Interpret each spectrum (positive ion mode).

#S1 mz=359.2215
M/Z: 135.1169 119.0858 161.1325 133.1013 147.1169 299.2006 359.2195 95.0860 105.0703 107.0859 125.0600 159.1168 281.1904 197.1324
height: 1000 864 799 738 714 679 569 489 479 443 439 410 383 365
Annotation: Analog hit: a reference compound | COC(=O)C1(C)CCCC2(C)C3CCC4CC3(CCC12)CC4C(=O)O | [M+H-H2O]+ | delta +27.9949 | +CO. Ion formula C22H31O4+. Treat the relationship as a lead only. Observed at 623 s.
Fragment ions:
  m/z 95.0860 C7H11+
  m/z 105.0703 C8H9+
  m/z 107.0859 C8H11+
  m/z 119.0858 C9H11+
  m/z 133.1013 C10H13+
  m/z 135.1169 C10H15+
  m/z 147.1169 C11H15+
  m/z 159.1168 C12H15+
  m/z 161.1325 C12H17+
  m/z 197.1324 C15H17+
  m/z 281.1904 C20H25O+ loss of C2H6O3
  m/z 299.2006 C20H27O2+ loss of C2H4O2
  m/z 359.2195 C22H31O4+ precursor

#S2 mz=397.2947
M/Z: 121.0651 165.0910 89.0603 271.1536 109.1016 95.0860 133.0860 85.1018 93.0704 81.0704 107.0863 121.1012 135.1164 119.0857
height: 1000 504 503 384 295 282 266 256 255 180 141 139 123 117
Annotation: C23H41O5+; most likely C23H40O5 as [M+H]+. No structure assigned. Observed at 639 s.
Fragment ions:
  m/z 81.0704 C6H9+
  m/z 85.1018 C6H13+
  m/z 93.0704 C7H9+
  m/z 95.0860 C7H11+
  m/z 107.0863 C8H11+
  m/z 109.1016 C8H13+
  m/z 119.0857 C9H11+
  m/z 121.0651 C8H9O+
  m/z 121.1012 C9H13+
  m/z 135.1164 C10H15+
  m/z 165.0910 C10H13O2+
  m/z 271.1536 C14H23O5+
Ranked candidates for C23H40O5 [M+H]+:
  CCCCCCC(C)(C)c1ccc(OCCOCCOCCOCCO)cc1, p=0.25
  nonoxynol 4, CCCCCCCCCc1ccc(OCCOCCOCCOCCO)cc1, p=0.19
  not listed, p=0.56

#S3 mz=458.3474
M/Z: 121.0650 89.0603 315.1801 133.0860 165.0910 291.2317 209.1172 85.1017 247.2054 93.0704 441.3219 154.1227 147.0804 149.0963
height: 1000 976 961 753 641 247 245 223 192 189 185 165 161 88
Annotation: Composition C25H48NO6+; not identified further. Observed at 643 s.
Fragment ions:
  m/z 85.1017 C6H13+
  m/z 93.0704 C7H9+
  m/z 121.0650 C8H9O+
  m/z 147.0804 C10H11O+
  m/z 149.0963 C10H13O+
  m/z 154.1227 C9H16NO+
  m/z 165.0910 C10H13O2+
  m/z 209.1172 C12H17O3+
  m/z 247.2054 C17H27O+
  m/z 315.1801 C16H27O6+
  m/z 441.3219 C25H45O6+ loss of NH3

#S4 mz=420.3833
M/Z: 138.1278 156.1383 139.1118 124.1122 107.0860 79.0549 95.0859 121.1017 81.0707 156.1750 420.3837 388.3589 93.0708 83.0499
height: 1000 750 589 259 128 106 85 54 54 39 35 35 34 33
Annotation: Composition C27H50NO2+; not identified further. Observed at 718 s.
Fragment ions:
  m/z 79.0549 C6H7+
  m/z 81.0707 C6H9+
  m/z 95.0859 C7H11+
  m/z 107.0860 C8H11+
  m/z 121.1017 C9H13+
  m/z 124.1122 C8H14N+
  m/z 138.1278 C9H16N+
  m/z 139.1118 C9H15O+
  m/z 156.1383 C9H18NO+
  m/z 420.3837 C27H50NO2+ precursor

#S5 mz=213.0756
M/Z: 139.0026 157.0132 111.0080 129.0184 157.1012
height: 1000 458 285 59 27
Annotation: C10H13O5+; most likely C10H12O5 as [M+H]+. No structure assigned. Observed at 643 s.
Fragment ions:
  m/z 111.0080 C5H3O3+
  m/z 129.0184 C5H5O4+ loss of C5H8O
  m/z 157.0132 C6H5O5+ loss of C4H8
Ranked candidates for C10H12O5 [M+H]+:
  butyl 2-(2,5-dioxofuran-3-yl)acetate, CCCCOC(=O)CC1=CC(=O)OC1=O, p=0.08
  5-butoxycarbonylfuran-2-carboxylic acid, CCCCOC(=O)c1ccc(C(=O)O)o1, p=0.04
  CC(C)COC(=O)C=C1C=C(O)C(=O)O1, p=0.04
  not listed, p=0.84

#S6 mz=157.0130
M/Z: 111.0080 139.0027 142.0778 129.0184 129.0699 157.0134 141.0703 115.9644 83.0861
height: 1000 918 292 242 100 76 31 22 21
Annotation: Composition C6H5O5+; not identified further. May be an in-source fragment. Observed at 645 s.
Fragment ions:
  m/z 111.0080 C5H3O3+ loss of CH2O2
  m/z 129.0184 C5H5O4+ loss of CO
  m/z 157.0134 C6H5O5+ precursor

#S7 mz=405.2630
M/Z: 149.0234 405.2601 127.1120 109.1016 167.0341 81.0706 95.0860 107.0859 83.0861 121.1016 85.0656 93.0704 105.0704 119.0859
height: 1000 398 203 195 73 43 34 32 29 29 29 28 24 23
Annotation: C24H37O5+; most likely C24H36O5 as [M+H]+. No structure assigned. Observed at 623 s.
Fragment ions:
  m/z 81.0706 C6H9+
  m/z 109.1016 C8H13+
  m/z 127.1120 C8H15O+
  m/z 149.0234 C8H5O3+
  m/z 167.0341 C8H7O4+
  m/z 405.2601 C24H37O5+ precursor
Ranked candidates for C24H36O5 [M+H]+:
  2-O-octanoyl 1-O-octyl benzene-1,2-dicarboxylate, CCCCCCCCOC(=O)c1ccccc1C(=O)OC(=O)CCCCCCC, p=0.07
  CCCCC(CC)COC(=O)c1ccccc1C(=O)OCC(CC)CCC(C)=O (in silico), p=0.05
  CCCCCCCCOC(=O)c1ccccc1C(=O)OCCCCCCCC=O (in silico), p=0.03
  not listed, p=0.85

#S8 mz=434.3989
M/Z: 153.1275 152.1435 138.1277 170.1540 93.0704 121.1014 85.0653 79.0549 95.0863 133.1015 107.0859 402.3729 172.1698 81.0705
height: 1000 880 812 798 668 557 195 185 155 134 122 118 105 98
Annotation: C28H52NO2+; most likely C28H51NO2 as [M+H]+. No structure assigned. Observed at 737 s.
Fragment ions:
  m/z 79.0549 C6H7+
  m/z 81.0705 C6H9+
  m/z 85.0653 C5H9O+
  m/z 93.0704 C7H9+
  m/z 95.0863 C7H11+
  m/z 107.0859 C8H11+
  m/z 121.1014 C9H13+
  m/z 133.1015 C10H13+
  m/z 138.1277 C9H16N+
  m/z 152.1435 C10H18N+
  m/z 153.1275 C10H17O+
  m/z 170.1540 C10H20NO+
  m/z 172.1698 C10H22NO+
  m/z 402.3729 C27H48NO+ loss of CH4O

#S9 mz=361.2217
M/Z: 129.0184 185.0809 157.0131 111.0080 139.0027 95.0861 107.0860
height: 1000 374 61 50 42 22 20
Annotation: [M+H]+, C18H32O7, CCCCOC(=O)CC(O)(CC(=O)OCCCC)C(=O)OCCCC, Tributyl citrate [level 2]. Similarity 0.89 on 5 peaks. Observed at 653 s.
Fragment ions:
  m/z 111.0080 C5H3O3+
  m/z 129.0184 C5H5O4+
  m/z 157.0131 C6H5O5+
  m/z 185.0809 C9H13O4+

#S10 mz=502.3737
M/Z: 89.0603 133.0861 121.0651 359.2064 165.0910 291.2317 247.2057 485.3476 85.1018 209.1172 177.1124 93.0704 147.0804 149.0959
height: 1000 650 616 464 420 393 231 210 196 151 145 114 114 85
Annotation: Composition C27H52NO7+; not identified further. Observed at 635 s.
Fragment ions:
  m/z 85.1018 C6H13+
  m/z 93.0704 C7H9+
  m/z 121.0651 C8H9O+
  m/z 147.0804 C10H11O+
  m/z 149.0959 C10H13O+
  m/z 165.0910 C10H13O2+
  m/z 209.1172 C12H17O3+
  m/z 247.2057 C17H27O+
  m/z 359.2064 C18H31O7+
  m/z 485.3476 C27H49O7+ loss of NH3

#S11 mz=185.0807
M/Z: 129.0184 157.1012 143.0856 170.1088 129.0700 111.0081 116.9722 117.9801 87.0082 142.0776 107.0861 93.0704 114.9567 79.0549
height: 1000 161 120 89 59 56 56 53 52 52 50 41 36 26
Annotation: Composition C9H13O4+; not identified further. May be an in-source fragment. Observed at 633 s.
Fragment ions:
  m/z 87.0082 C3H3O3+ loss of C6H10O
  m/z 93.0704 C7H9+ loss of C2H4O4
  m/z 107.0861 C8H11+ loss of CH2O4
  m/z 111.0081 C5H3O3+ loss of C4H10O
  m/z 129.0184 C5H5O4+ loss of C4H8

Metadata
Source given for the study: environmental samples
Acquired on: Q Exactive
Preparation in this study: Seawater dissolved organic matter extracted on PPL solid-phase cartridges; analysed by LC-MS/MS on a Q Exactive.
Sample metadata: extract: PPL solid phase extraction; material: seawater dissolved organic matter (PPL extract); setting: coastal survey (MBHUI)
Study: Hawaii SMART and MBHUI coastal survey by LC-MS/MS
